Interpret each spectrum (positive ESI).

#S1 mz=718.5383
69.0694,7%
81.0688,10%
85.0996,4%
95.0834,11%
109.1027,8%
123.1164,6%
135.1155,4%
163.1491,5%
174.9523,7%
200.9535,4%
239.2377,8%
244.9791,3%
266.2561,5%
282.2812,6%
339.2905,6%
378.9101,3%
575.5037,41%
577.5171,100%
Level 3: PE 34:1 | C39H76NO8P | [M+H]+. Only the total of carbons and double bonds is known. Observed at 504 s.
Assigned peaks: m/z 69.0694 C5H9+ | m/z 81.0688 C6H9+ | m/z 123.1164 C9H15+ | m/z 575.5037 C37H67O4+ | m/z 577.5171 C37H69O4+

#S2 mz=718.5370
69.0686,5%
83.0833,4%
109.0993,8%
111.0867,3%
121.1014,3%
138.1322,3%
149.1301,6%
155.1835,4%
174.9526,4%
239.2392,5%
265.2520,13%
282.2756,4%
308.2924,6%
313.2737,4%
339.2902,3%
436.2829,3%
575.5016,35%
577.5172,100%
Lipid: PE 34:1 (C39H76NO8P, [M+H]+). Observed at 507 s.
Assigned peaks: m/z 265.2520 C18H33O+ | m/z 313.2737 C19H37O3+ | m/z 575.5016 C37H67O4+ | m/z 577.5172 C37H69O4+

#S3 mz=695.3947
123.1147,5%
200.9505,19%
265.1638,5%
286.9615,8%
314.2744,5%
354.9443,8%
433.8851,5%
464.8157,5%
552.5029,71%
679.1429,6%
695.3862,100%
No confident match or formula. Observed at 511 s.

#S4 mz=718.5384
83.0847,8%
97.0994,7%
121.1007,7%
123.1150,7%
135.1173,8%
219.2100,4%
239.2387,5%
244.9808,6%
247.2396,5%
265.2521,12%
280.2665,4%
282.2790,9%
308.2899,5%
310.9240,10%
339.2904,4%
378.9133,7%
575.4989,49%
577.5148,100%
[M+H]+ of PE 34:1, C39H76NO8P (rule-based lipid annotation). Observed at 511 s.
Assigned peaks: m/z 83.0847 C6H11+ | m/z 121.1007 C9H13+ | m/z 135.1173 C10H15+ | m/z 265.2521 C18H33O+ | m/z 282.2790 C18H36NO+

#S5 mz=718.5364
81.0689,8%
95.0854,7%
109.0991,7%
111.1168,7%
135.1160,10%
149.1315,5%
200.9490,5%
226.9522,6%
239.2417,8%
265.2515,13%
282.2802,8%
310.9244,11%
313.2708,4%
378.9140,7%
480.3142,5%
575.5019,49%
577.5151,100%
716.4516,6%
[M+H]+ of PE 34:1, C39H76NO8P (rule-based lipid annotation). Observed at 514 s.
Assigned peaks: m/z 81.0689 C6H9+ | m/z 95.0854 C7H11+ | m/z 111.1168 C8H15+ | m/z 135.1160 C10H15+ | m/z 149.1315 C11H17+ | m/z 265.2515 C18H33O+ | m/z 575.5019 C37H67O4+

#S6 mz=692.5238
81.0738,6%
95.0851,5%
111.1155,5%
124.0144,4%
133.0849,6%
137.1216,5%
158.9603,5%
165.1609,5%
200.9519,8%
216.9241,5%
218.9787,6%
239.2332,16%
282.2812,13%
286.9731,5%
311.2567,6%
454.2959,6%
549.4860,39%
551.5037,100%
Lipid: PE 32:0 (C37H74NO8P, [M+H]+). Observed at 518 s.
Assigned peaks: m/z 95.0851 C7H11+ | m/z 311.2567 C19H35O3+ | m/z 549.4860 C35H65O4+ | m/z 551.5037 C35H67O4+

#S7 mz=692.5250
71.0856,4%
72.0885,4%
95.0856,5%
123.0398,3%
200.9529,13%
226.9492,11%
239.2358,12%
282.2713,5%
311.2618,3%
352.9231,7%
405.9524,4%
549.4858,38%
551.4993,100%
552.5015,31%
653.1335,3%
[M+H]+ of PE 32:0, C37H74NO8P (rule-based lipid annotation). Observed at 519 s.
Assigned peaks: m/z 71.0856 C5H11+ | m/z 95.0856 C7H11+ | m/z 239.2358 C16H31O+ | m/z 549.4858 C35H65O4+

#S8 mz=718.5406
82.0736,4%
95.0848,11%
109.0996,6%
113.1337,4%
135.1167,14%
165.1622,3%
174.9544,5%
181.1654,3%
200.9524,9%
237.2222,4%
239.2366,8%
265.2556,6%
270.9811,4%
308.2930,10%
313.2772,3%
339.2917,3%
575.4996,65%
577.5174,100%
[M+H]+ of PE 34:1, C39H76NO8P (rule-based lipid annotation). Only the total of carbons and double bonds is known. Observed at 521 s.
Assigned peaks: m/z 95.0848 C7H11+ | m/z 135.1167 C10H15+ | m/z 239.2366 C16H31O+ | m/z 308.2930 C20H38NO+ | m/z 577.5174 C37H69O4+

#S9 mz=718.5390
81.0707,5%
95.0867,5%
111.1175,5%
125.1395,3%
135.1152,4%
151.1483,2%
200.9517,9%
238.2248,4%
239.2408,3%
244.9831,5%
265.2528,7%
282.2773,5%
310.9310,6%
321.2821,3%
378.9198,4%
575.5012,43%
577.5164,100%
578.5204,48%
Level 3: PE 34:1 | C39H76NO8P | [M+H]+. Observed at 522 s.
Assigned peaks: m/z 111.1175 C8H15+ | m/z 265.2528 C18H33O+ | m/z 575.5012 C37H67O4+ | m/z 577.5164 C37H69O4+

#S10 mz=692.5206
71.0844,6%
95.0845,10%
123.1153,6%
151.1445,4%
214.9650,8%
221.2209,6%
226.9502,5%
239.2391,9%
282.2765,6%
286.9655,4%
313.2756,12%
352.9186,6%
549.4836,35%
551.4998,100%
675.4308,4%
Fragments are those of a phosphatidylethanolamine. Mass fits PE 32:0, C37H74NO8P, as [M+H]+. Only the total of carbons and double bonds is known. Observed at 523 s.
Assigned peaks: m/z 71.0844 C5H11+ | m/z 95.0845 C7H11+ | m/z 313.2756 C22H35N+•

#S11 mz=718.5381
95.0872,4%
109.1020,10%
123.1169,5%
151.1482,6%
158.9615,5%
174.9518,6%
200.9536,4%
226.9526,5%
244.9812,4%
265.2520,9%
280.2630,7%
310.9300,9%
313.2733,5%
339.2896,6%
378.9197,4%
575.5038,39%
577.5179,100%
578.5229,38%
Fragments are those of a phosphatidylethanolamine. Mass fits PE 34:1, C39H76NO8P, as [M+H]+. Observed at 524 s.
Assigned peaks: m/z 123.1169 C9H15+ | m/z 151.1482 C11H19+ | m/z 265.2520 C18H33O+ | m/z 280.2630 C18H34NO+ | m/z 313.2733 C19H37O3+ | m/z 339.2896 C21H39O3+ | m/z 575.5038 C37H67O4+ | m/z 577.5179 C37H69O4+

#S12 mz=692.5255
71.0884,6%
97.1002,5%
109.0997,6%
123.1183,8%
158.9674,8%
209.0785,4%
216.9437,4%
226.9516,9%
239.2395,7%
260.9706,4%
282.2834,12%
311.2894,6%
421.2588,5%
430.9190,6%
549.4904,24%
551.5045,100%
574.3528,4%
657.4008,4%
Fragments are those of a phosphatidylethanolamine. Mass fits PE 32:0, C37H74NO8P, as [M+H]+. Observed at 524 s.
Assigned peaks: m/z 97.1002 C7H13+ | m/z 551.5045 C35H67O4+

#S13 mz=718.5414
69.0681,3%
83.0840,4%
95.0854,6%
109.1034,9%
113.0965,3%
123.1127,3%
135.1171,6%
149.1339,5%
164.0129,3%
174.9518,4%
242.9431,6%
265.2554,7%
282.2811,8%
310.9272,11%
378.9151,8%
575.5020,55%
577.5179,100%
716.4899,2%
Lipid: PE 34:1 (C39H76NO8P, [M+H]+). Observed at 525 s.
Assigned peaks: m/z 95.0854 C7H11+ | m/z 135.1171 C10H15+ | m/z 575.5020 C37H67O4+ | m/z 577.5179 C37H69O4+

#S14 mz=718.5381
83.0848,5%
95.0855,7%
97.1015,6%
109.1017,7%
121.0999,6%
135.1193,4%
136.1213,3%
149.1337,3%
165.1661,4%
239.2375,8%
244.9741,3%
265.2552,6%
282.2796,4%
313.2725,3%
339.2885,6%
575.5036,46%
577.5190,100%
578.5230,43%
PE 34:1, C39H76NO8P, [M+H]+; phosphatidylethanolamine by its class-specific fragments. Observed at 549 s.
Assigned peaks: m/z 83.0848 C6H11+ | m/z 95.0855 C7H11+ | m/z 97.1015 C7H13+ | m/z 109.1017 C8H13+ | m/z 239.2375 C16H31O+ | m/z 339.2885 C21H39O3+ | m/z 575.5036 C37H67O4+ | m/z 577.5190 C37H69O4+

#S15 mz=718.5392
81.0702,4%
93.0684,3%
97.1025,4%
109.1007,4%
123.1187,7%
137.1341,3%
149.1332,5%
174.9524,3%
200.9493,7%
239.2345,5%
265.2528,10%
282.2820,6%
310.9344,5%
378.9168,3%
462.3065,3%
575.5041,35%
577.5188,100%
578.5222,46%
Fragments are those of a phosphatidylethanolamine. Mass fits PE 34:1, C39H76NO8P, as [M+H]+. Observed at 551 s.
Assigned peaks: m/z 81.0702 C6H9+ | m/z 109.1007 C8H13+ | m/z 265.2528 C18H33O+ | m/z 575.5041 C37H67O4+ | m/z 577.5188 C37H69O4+

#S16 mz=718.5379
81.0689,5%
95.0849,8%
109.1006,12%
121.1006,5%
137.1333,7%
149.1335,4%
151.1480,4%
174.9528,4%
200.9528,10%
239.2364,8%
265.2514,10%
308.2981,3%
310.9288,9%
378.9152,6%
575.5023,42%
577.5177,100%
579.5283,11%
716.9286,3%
PE 34:1, C39H76NO8P, [M+H]+; phosphatidylethanolamine by its class-specific fragments. Observed at 566 s.
Assigned peaks: m/z 81.0689 C6H9+ | m/z 95.0849 C7H11+ | m/z 109.1006 C8H13+ | m/z 121.1006 C9H13+ | m/z 239.2364 C16H31O+ | m/z 265.2514 C18H33O+ | m/z 575.5023 C37H67O4+ | m/z 577.5177 C37H69O4+

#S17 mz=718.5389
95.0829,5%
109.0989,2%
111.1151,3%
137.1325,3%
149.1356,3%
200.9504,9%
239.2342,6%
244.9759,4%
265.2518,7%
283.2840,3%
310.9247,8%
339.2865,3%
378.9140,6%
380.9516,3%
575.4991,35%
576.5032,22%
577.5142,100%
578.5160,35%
PE 34:1, C39H76NO8P, [M+H]+; phosphatidylethanolamine by its class-specific fragments. Observed at 568 s.
Assigned peaks: m/z 265.2518 C18H33O+

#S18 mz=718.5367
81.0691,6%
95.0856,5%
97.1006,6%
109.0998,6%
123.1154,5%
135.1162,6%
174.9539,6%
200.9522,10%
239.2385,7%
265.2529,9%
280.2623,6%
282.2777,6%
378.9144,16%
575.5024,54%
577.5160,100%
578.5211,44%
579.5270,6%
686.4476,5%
phosphatidylethanolamine; PE 34:1; C39H76NO8P; [M+H]+. Observed at 574 s.
Assigned peaks: m/z 81.0691 C6H9+ | m/z 95.0856 C7H11+ | m/z 97.1006 C7H13+ | m/z 135.1162 C10H15+ | m/z 265.2529 C18H33O+ | m/z 280.2623 C18H34NO+ | m/z 282.2777 C18H36NO+ | m/z 575.5024 C37H67O4+ | m/z 577.5160 C37H69O4+

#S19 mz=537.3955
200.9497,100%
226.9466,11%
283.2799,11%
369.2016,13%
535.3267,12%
Not annotated. Observed at 706 s.

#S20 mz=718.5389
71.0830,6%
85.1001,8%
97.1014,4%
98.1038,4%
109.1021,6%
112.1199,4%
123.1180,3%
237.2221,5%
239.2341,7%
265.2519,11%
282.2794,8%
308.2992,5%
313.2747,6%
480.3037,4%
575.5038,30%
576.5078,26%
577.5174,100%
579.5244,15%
Level 3: PE 34:1 | C39H76NO8P | [M+H]+. Observed at 781 s.
Assigned peaks: m/z 85.1001 C6H13+ | m/z 265.2519 C18H33O+ | m/z 282.2794 C18H36NO+ | m/z 575.5038 C37H67O4+ | m/z 576.5078 C37H68O4+• | m/z 577.5174 C37H69O4+

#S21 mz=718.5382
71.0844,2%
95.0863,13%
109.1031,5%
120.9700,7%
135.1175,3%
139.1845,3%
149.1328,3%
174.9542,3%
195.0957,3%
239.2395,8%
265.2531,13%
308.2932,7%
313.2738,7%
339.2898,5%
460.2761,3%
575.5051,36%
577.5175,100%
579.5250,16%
Level 3: PE 34:1 | C39H76NO8P | [M+H]+. Observed at 787 s.
Assigned peaks: m/z 95.0863 C7H11+ | m/z 265.2531 C18H33O+ | m/z 308.2932 C20H38NO+ | m/z 313.2738 C19H37O3+ | m/z 339.2898 C21H39O3+ | m/z 577.5175 C37H69O4+

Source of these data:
Source: Pseudomonas aeruginosa
Mass spectrometer: impact HD
Medium: dialyzed mucin SCFM2 artificial sputum medium
Material: culture in artificial sputum medium
Strain: SH2D (clinical isolate)
Time: 48 h
Data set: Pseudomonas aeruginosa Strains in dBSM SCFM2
